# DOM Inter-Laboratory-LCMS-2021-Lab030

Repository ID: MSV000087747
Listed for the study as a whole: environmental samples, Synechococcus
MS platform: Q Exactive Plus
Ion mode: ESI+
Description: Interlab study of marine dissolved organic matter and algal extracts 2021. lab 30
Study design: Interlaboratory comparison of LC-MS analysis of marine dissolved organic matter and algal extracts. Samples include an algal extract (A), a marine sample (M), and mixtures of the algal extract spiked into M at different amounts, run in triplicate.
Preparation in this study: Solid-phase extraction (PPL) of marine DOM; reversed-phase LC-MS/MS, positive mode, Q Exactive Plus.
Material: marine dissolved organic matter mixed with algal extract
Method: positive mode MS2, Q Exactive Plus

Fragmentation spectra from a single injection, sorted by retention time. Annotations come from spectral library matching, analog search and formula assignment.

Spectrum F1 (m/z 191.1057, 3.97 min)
69.0332 6 [C4H5O+]; 85.0643 7 [C5H9O+]; 93.0694 5 [C7H9+ loss of C5H6O2]; 107.0485 6 [C7H7O+ loss of C5H8O]; 121.0641 4 [C8H9O+ loss of C4H6O]
121.1005 26 [C9H13+ loss of C3H2O2]; 131.0848 10 [C10H11+ loss of C2H4O2]; 135.0798 7 [C9H11O+ loss of C3H4O]; 145.1004 8 [C11H13+ loss of CH2O2]; 149.0953 100 [C10H13O+ loss of C2H2O]
163.1107 6 [C11H15O+ loss of CO]; 173.0951 9 [C12H13O+ loss of H2O]; 191.1053 34 [C12H15O2+ (precursor)]
Result: The ion is C12H15O2+.

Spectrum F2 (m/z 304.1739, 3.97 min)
87.0436 7 [C4H7O2+]; 96.0802 5 [C6H10N+]; 114.0907 100 [C6H12NO+]; 115.0747 4 [C6H11O2+]; 132.1013 4 [C6H14NO2+]
200.1270 20 [C10H18NO3+]; 218.1374 13 [C10H20NO4+ loss of C4H6O2]; 269.1011 4; 286.1631 27 [C14H24NO5+ loss of H2O]
Result: C14H26NO6+; most likely C14H25NO6 as [M+H]+. No structure assigned.

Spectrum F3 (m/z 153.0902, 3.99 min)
79.0538 13 [C6H7+ loss of C3H6O2]; 93.0694 82 [C7H9+ loss of C2H4O2]; 95.0486 14 [C6H7O+ loss of C3H6O]; 97.0643 10 [C6H9O+ loss of C3H4O]; 107.0849 37 [C8H11+ loss of CH2O2]
111.0434 7 [C6H7O2+ loss of C3H6]; 111.0798 100 [C7H11O+ loss of C2H2O]; 119.0351 10; 125.0590 18 [C7H9O2+ loss of C2H4]; 125.0954 12 [C8H13O+ loss of CO]
126.0906 15; 130.0160 7; 135.0796 25 [C9H11O+ loss of H2O]; 153.0904 44 [C9H13O2+ (precursor)]
Result: The ion is C9H13O2+.

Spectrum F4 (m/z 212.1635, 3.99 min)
94.0646 9 [C6H8N+]; 107.0849 7 [C8H11+]; 109.1006 9 [C8H13+]; 119.0597 11; 124.0751 11 [C7H10NO+ loss of C5H12O]
133.1004 22 [C10H13+ loss of C2H9NO2]; 135.0796 12 [C9H11O+ loss of C3H11NO]; 151.1109 36 [C10H15O+ loss of C2H7NO]; 153.0902 7 [C9H13O2+ loss of C3H9N]; 163.0743 9
181.0848 10; 183.1370 28 [C11H19O2+ loss of CH3N]; 195.0998 8; 212.1628 100 [C12H22NO2+ (precursor)]
Result: The ion is C12H22NO2+.

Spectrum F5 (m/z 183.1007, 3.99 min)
95.0850 35 [C7H11+ loss of C3H4O3]; 99.0435 26 [C5H7O2+ loss of C5H8O]; 109.0642 20 [C7H9O+ loss of C3H6O2]; 113.9630 78; 123.0797 75 [C8H11O+ loss of C2H4O2]
131.9735 30; 137.0954 41 [C9H13O+ loss of CH2O2]; 140.0698 57; 141.0902 100 [C8H13O2+ loss of C2H2O]; 141.9578 19
155.1057 22 [C9H15O2+ loss of CO]; 159.9682 29; 165.0901 56 [C10H13O2+ loss of H2O]; 183.1007 85 [C10H15O3+ (precursor)]
Result: The ion is C10H15O3+.

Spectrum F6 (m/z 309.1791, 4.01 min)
69.0695 7 [C5H9+]; 86.0959 100 [C5H12N+]; 136.0750 19 [C8H10NO+]; 137.0588 7 [C8H9O2+]; 159.0645 7 [C7H11O4+]
179.0693 27 [C10H11O3+]; 180.1010 6 [C10H14NO2+]; 196.0958 64 [C10H14NO3+]; 204.0863 6; 236.1133 9
277.1177 21; 277.1532 6 [C15H21N2O3+ loss of CH4O]; 291.1304 9; 309.1807 55 [C16H25N2O4+ (precursor)]
Result: C16H25N2O4+; most likely C16H24N2O4 as [M+H]+. No structure assigned.
Chance of each structure for C16H24N2O4 [M+H]+: 18% COC(=O)C(Cc1ccc(O)cc1)NC(=O)C(N)CC(C)C | 82% not listed

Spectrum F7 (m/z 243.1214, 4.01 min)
99.0435 100 [C5H7O2+]; 109.0642 14 [C7H9O+]; 119.0848 11 [C9H11+]; 125.0591 10 [C7H9O2+]; 135.0432 9
137.0953 13 [C9H13O+]; 147.0796 9 [C10H11O+ loss of C2H8O4]; 161.0951 14 [C11H13O+ loss of CH6O4]; 165.0901 18 [C10H13O2+ loss of C2H6O3]; 179.1056 49 [C11H15O2+ loss of CH2O2 + H2O]
183.1002 16 [C10H15O3+ loss of C2H4O2]; 207.1004 14 [C12H15O3+ loss of 2 H2O]; 212.0905 11; 225.1107 20 [C12H17O4+ loss of H2O]
Result: C12H19O5+; most likely C12H18O5 as [M+H]+. No structure assigned.

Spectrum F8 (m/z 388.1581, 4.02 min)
71.9322 40; 275.0886 31; 293.0999 44 [C15H17O6+ loss of C2H9NO3]; 303.0839 24 [C16H15O6+ loss of CH11NO3]; 307.1155 53 [C16H19O6+ loss of CH7NO3]
311.1104 28 [C15H19O7+ loss of C2H7NO2]; 321.0946 38 [C16H17O7+ loss of CH9NO2]; 325.1254 54 [C16H21O7+ loss of CH5NO2]; 335.1101 56 [C17H19O7+ loss of 2 H2O + NH3]; 335.1474 24
339.1039 29; 353.1205 100 [C17H21O8+ loss of H2O + NH3]; 353.1577 30; 371.1295 56
Result: C17H26NO9+; most likely C17H22O9 as [M+NH4]+. No structure assigned.

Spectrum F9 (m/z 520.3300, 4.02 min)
71.9244 5; 87.0436 8 [C4H7O2+]; 89.0591 100 [C4H9O2+ (piece *CCOCCO)]; 133.0852 68 [C6H13O3+ (piece *CCOCCOCCO)]; 177.1112 24 [C8H17O4+ (piece *CCOCCOCCOCCO)]
221.1375 5 [C10H21O5+ (piece *CCOCCOCCOCCOCCO)]; 503.3030 17 [C22H47O12+ loss of NH3]
Result: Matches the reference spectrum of undecaethylene glycol. Formula C22H46O12, ion [M+NH4]+, structure OCCOCCOCCOCCOCCOCCOCCOCCOCCOCCOCCO.

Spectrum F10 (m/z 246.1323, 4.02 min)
123.0796 7 [C8H11O+]; 137.0590 10 [C8H9O2+]; 151.0745 33 [C9H11O2+ loss of C2H9NO3]; 169.0849 100 [C9H13O3+ loss of C2H7NO2]; 179.0693 25 [C10H11O3+ loss of CH9NO2]
197.0798 75 [C10H13O4+ loss of CH7NO]; 211.0954 4 [C11H15O4+ loss of H2O + NH3]; 215.0902 15 [C10H15O5+ loss of CH5N]; 229.1059 8 [C11H17O5+ loss of NH3]
Result: C11H20NO5+; most likely C11H16O5 as [M+NH4]+. No structure assigned.

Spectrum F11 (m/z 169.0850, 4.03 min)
55.0179 80 [C3H3O+]; 79.0538 100 [C6H7+ loss of C3H6O3]; 81.0694 29 [C6H9+ loss of C3H4O3]; 95.0486 29 [C6H7O+ loss of C3H6O2]; 95.0850 41 [C7H11+ loss of C2H2O3]
105.0693 41 [C8H9+ loss of CH2O2 + H2O]; 107.0485 37 [C7H7O+ loss of C2H6O2]; 109.0642 98 [C7H9O+ loss of C2H4O2]; 123.0797 85 [C8H11O+ loss of CH2O2]; 133.0640 38 [C9H9O+ loss of 2 H2O]
137.0591 13 [C8H9O2+ loss of CH4O]; 151.0384 14; 151.0745 94 [C9H11O2+ loss of H2O]; 169.0849 17 [C9H13O3+ (precursor)]
Result: The ion is C9H13O3+. May be an in-source fragment of F10.

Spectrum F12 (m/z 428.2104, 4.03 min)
99.0435 40 [C5H7O2+]; 101.0592 100 [C5H9O2+]; 127.0382 25 [C6H7O3+]; 129.0900 20 [C7H13O2+]; 143.0695 22 [C7H11O3+]
155.0328 21 [C7H7O4+]; 175.0952 22 [C8H15O4+]; 187.0594 30 [C8H11O5+]; 347.1117 21; 365.1193 23
375.1434 29; 393.1071 35; 393.1601 34; 411.1168 23
Result: C17H34NO11+; most likely C17H30O11 as [M+NH4]+. No structure assigned.

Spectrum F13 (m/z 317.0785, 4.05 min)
112.0208 7 [C5H6NS+]; 140.0157 40 [C6H6NOS+]; 172.0416 35 [C7H10NO2S+]; 200.0365 100 [C8H10NO3S+]; 225.0317 5 [C9H9N2O3S+ loss of C3H8O3]
228.0311 26 [C9H10NO4S+ loss of C3H7NO2]; 257.0576 52 [C10H13N2O4S+ loss of C2H4O2]; 285.0526 11 [C11H13N2O5S+ loss of CH4O]; 299.1690 4; 317.0774 6 [C12H17N2O6S+ (precursor)]
Result: C12H17N2O6S+; most likely C12H16N2O6S as [M+H]+. No structure assigned.
Chance of each structure for C12H16N2O6S [M+H]+: 11% COC(=O)CNC(=O)C1CSC2(C(=O)OC)CCC(=O)N12 (in silico) | 89% not listed

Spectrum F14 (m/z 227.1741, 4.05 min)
96.0802 15 [C6H10N+]; 113.1067 6 [C6H13N2+]; 114.0907 100 [C6H12NO+]; 121.0641 7 [C8H9O+]; 123.0796 6 [C8H11O+]
135.0797 8 [C9H11O+ loss of C3H12N2O]; 149.0954 6 [C10H13O+ loss of C2H10N2O]; 167.0692 17; 167.1057 7 [C10H15O2+ loss of C2H8N2]; 181.0853 7
195.0635 6; 209.1159 5; 209.1640 15 [C12H21N2O+ loss of H2O]; 227.1736 21 [C12H23N2O2+ (precursor)]
Result: The ion is C12H23N2O2+.

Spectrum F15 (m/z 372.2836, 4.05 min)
89.0592 5; 96.0802 4 [C6H10N+]; 114.0907 28 [C6H12NO+]; 129.0903 4 [C7H13O2+]; 133.0852 4
146.1167 12 [C7H16NO2+]; 209.1637 4 [C12H21N2O+]; 227.1740 9 [C12H23N2O2+]; 242.1736 34 [C13H24NO3+]; 259.2002 24 [C13H27N2O3+]
337.1264 6; 354.2720 5; 355.2581 12 [C19H35N2O4+ loss of NH3]; 372.2835 100 [C19H38N3O4+ (precursor)]
Result: C19H38N3O4+; most likely C19H37N3O4 as [M+H]+. No structure assigned.
Chance of each structure for C19H37N3O4 [M+H]+: 17% COC(=O)CCCCCNC(=O)CCCCCNC(=O)CCCCCN (in silico) | 83% not listed

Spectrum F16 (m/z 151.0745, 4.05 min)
55.0179 68 [C3H3O+ loss of C6H8O]; 79.0538 38 [C6H7+ loss of C3H4O2]; 81.0695 19 [C6H9+ loss of C3H2O2]; 95.0485 22 [C6H7O+ loss of C3H4O]; 95.0850 32 [C7H11+ loss of C2O2]
100.0237 25; 105.0693 71 [C8H9+ loss of CH2O2]; 107.0485 39 [C7H7O+ loss of C2H4O]; 109.0642 55 [C7H9O+ loss of C2H2O]; 110.0080 19
123.0797 66 [C8H11O+ loss of CO]; 128.0185 70; 133.0640 45 [C9H9O+ loss of H2O]; 151.0745 100 [C9H11O2+ (precursor)]
Result: The ion is C9H11O2+. Co-elutes with F10, which gives this ion as a fragment: possibly formed in the source.

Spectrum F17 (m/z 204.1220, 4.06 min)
81.0695 11 [C6H9+]; 99.0798 5 [C6H11O+]; 109.0642 26 [C7H9O+ loss of C2H9NO3]; 127.0746 22 [C7H11O2+ loss of C2H7NO2]; 137.0590 98 [C8H9O2+ loss of CH9NO2]
141.0903 100 [C8H13O2+ loss of CH5NO2]; 155.0693 6 [C8H11O3+ loss of CH7NO]; 169.0850 36 [C9H13O3+ loss of H2O + NH3]; 173.0801 8 [C8H13O4+ loss of CH5N]; 187.0955 69 [C9H15O4+ loss of NH3]
204.1197 8 [C9H18NO4+ (precursor)]
Result: The ion is C9H18NO4+.

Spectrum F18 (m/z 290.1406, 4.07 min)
99.0435 100 [C5H7O2+]; 231.0673 5 [C10H15O4S+ loss of C3H9N]; 255.1213 5; 290.1404 36 [C13H24NO4S+ (precursor)]
Result: The ion is C13H24NO4S+.

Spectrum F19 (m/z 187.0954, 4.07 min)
81.0694 52 [C6H9+]; 85.0643 8 [C5H9O+]; 93.0694 10 [C7H9+ loss of C2H6O4]; 99.0799 19 [C6H11O+ loss of C3H4O3]; 109.0642 88 [C7H9O+ loss of C2H6O3]
111.0799 6 [C7H11O+ loss of C2H4O3]; 113.0590 14 [C6H9O2+ loss of C3H6O2]; 125.0954 4 [C8H13O+ loss of CH2O3]; 127.0746 58 [C7H11O2+ loss of C2H4O2]; 137.0590 100 [C8H9O2+ loss of CH6O2]
141.0902 97 [C8H13O2+ loss of CH2O2]; 155.0694 10 [C8H11O3+ loss of CH4O]; 169.0850 15 [C9H13O3+ loss of H2O]; 173.0799 4 [C8H13O4+ loss of CH2]
Result: The ion is C9H15O4+.

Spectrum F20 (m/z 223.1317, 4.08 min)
97.0643 26 [C6H9O+]; 109.0642 63 [C7H9O+]; 121.0641 21 [C8H9O+]; 135.0797 34 [C9H11O+ loss of C4H8O2]; 135.1160 27 [C10H15+ loss of C3H4O3]
145.1004 12 [C11H13+ loss of C2H6O3]; 149.0589 79 [C9H9O2+ loss of C4H10O]; 159.1159 20 [C12H15+ loss of CH2O2 + H2O]; 163.0742 36 [C10H11O2+ loss of C3H8O]; 163.1107 33 [C11H15O+ loss of C2H4O2]
177.1262 26 [C12H17O+ loss of CH2O2]; 187.1106 16 [C13H15O+ loss of 2 H2O]; 205.1209 46 [C13H17O2+ loss of H2O]; 223.1304 100 [C13H19O3+ (precursor)]
Result: The ion is C13H19O3+.

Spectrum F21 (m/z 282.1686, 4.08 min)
59.0490 9 [C3H7O+]; 93.0693 9 [C7H9+]; 121.0641 31 [C8H9O+]; 127.0746 17 [C7H11O2+]; 139.0747 8 [C8H11O2+]
204.1001 7 [C12H14NO2+ loss of C3H10O2]; 219.1366 21 [C14H19O2+ loss of CH5NO2]; 222.1106 10 [C12H16NO3+ loss of C3H8O]; 236.1258 8 [C13H18NO3+ loss of C2H6O]; 247.1316 12 [C15H19O3+ loss of H2O + NH3]
250.1052 17; 264.1217 13; 265.1419 100 [C15H21O4+ loss of NH3]; 282.1695 42 [C15H24NO4+ (precursor)]
Result: The ion is C15H24NO4+.

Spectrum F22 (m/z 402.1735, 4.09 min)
155.0694 41 [C8H11O3+]; 213.0737 32 [C10H13O5+]; 231.0838 58; 261.1108 31 [C15H17O4+]; 303.1210 35 [C17H19O5+ loss of CH9NO4]
307.1157 33 [C16H19O6+ loss of C2H9NO3]; 321.1316 41 [C17H21O6+ loss of CH7NO3]; 335.1105 35 [C17H19O7+ loss of CH9NO2]; 339.1067 32; 339.1382 32
349.1263 70 [C18H21O7+ loss of 2 H2O + NH3]; 367.0987 34; 367.1367 100 [C18H23O8+ loss of H2O + NH3]; 385.1479 51 [C18H25O9+ loss of NH3]
Result: C18H28NO9+; most likely C18H24O9 as [M+NH4]+. No structure assigned.

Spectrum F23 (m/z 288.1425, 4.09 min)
111.0434 46 [C6H7O2+]; 150.1268 36 [C10H16N+]; 175.0743 13 [C11H11O2+]; 179.0693 20 [C10H11O3+]; 193.0850 20 [C11H13O3+ loss of C2H9NO3]
203.0693 8 [C12H11O3+ loss of CH11NO3]; 208.0592 20 [C10H10NO4+ loss of C3H12O2]; 211.0954 22 [C11H15O4+ loss of C2H7NO2]; 214.1427 12 [C11H20NO3+ loss of C2H2O3]; 221.0796 13 [C12H13O4+ loss of CH9NO2]
235.0950 11 [C13H15O4+ loss of 2 H2O + NH3]; 239.0900 100 [C12H15O5+ loss of CH7NO]; 253.1057 18 [C13H17O5+ loss of H2O + NH3]; 271.1161 23 [C13H19O6+ loss of NH3]
Result: The ion is C13H22NO6+.

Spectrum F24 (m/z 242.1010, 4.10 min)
124.0751 6 [C7H10NO+]; 153.0900 4 [C9H13O2+ loss of C2H3NO3]; 164.0685 5; 164.1061 6 [C10H14NO+ loss of CH2O4]; 168.0640 4 [C8H10NO3+ loss of C3H6O2]
175.0380 4 [C10H7O3+ loss of CH9NO2]; 182.0787 4; 192.0641 5 [C10H10NO3+ loss of CH6O2]; 192.1006 5; 210.0747 26 [C10H12NO4+ loss of CH4O]
210.1086 4; 224.0898 8 [C11H14NO4+ loss of H2O]; 224.1257 6; 242.1006 100 [C11H16NO5+ (precursor)]
Result: The ion is C11H16NO5+.

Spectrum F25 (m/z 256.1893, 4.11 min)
81.0695 2 [C6H9+]; 95.0849 2 [C7H11+]; 98.0958 1 [C6H12N+]; 100.0751 24 [C5H10NO+]; 123.0798 1 [C8H11O+]
136.0749 1 [C8H10NO+]; 138.1270 11 [C9H16N+]; 180.1008 2; 182.0801 5; 196.0956 7
210.1108 2; 224.0903 4; 238.1786 4 [C14H24NO2+ loss of H2O]; 256.1892 100 [C14H26NO3+ (precursor)]
Result: The ion is C14H26NO3+.

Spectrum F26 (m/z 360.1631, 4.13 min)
86.0959 63; 146.1167 88; 215.1015 46; 217.1533 48; 219.1003 29 [C13H15O3+]
247.0952 37 [C14H15O4+]; 265.1064 46 [C14H17O5+ loss of C2H9NO3]; 279.1224 48; 293.1014 33; 297.1327 35
307.1172 52; 311.1097 33; 325.1272 100 [C16H21O7+ loss of H2O + NH3]; 343.1373 39 [C16H23O8+ loss of NH3]
Result: The ion is C16H26NO8+.

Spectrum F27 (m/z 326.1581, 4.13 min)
74.0232 20 [C2H4NO2+]; 95.0849 25 [C7H11+]; 161.0951 12 [C11H13O+]; 175.1107 19 [C12H15O+]; 193.1213 12 [C12H17O2+]
203.1055 21 [C13H15O2+]; 248.1264 17 [C14H18NO3+ loss of C2H6O3]; 266.1370 13 [C14H20NO4+ loss of C2H4O2]; 280.1527 38 [C15H22NO4+ loss of CH2O2]; 294.1323 13 [C15H20NO5+ loss of CH4O]
308.1113 12; 308.1480 12 [C16H22NO5+ loss of H2O]; 309.1321 13 [C16H21O6+ loss of NH3]; 326.1588 100 [C16H24NO6+ (precursor)]
Result: C16H24NO6+; most likely C16H23NO6 as [M+H]+. No structure assigned. Class: Carboxylic acids and derivatives.

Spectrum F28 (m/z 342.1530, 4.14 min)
117.0539 51 [C5H9O3+]; 158.0716 34 [C11H10O+•]; 159.0793 42 [C11H11O+]; 247.0945 32 [C14H15O4+ loss of C2H9NO3]; 261.1110 40 [C15H17O4+ loss of CH7NO3]
279.1214 48 [C15H19O5+ loss of CH5NO2]; 282.9950 39; 289.1057 41 [C16H17O5+ loss of 2 H2O + NH3]; 292.1165 27 [C15H18NO5+ loss of CH6O2]; 293.1014 27
307.1159 96 [C16H19O6+ loss of H2O + NH3]; 310.1273 49 [C15H20NO6+ loss of CH4O]; 324.1431 53 [C16H22NO6+ loss of H2O]; 325.1262 100 [C16H21O7+ loss of NH3]
Result: The ion is C16H24NO7+.

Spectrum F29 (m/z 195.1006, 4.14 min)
85.0279 27 [C4H5O2+]; 93.0693 13 [C7H9+]; 107.0849 20 [C8H11+ loss of C3H4O3]; 121.0641 10 [C8H9O+ loss of C3H6O2]; 131.0847 9 [C10H11+ loss of CH2O2 + H2O]
135.0434 9 [C8H7O2+ loss of C3H8O]; 135.0797 43 [C9H11O+ loss of C2H4O2]; 136.0749 24; 149.0953 57 [C10H13O+ loss of CH2O2]; 154.0489 16
164.0695 10; 177.0899 31 [C11H13O2+ loss of H2O]; 181.0597 8; 195.1004 100 [C11H15O3+ (precursor)]
Result: The ion is C11H15O3+.

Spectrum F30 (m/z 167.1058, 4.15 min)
84.9592 12; 95.0485 100 [C6H7O+ loss of C4H8O]; 99.0435 6 [C5H7O2+ loss of C5H8]; 109.0641 87 [C7H9O+ loss of C3H6O]; 139.0746 8 [C8H11O2+ loss of C2H4]
Result: The ion is C10H15O2+. May be an in-source fragment.
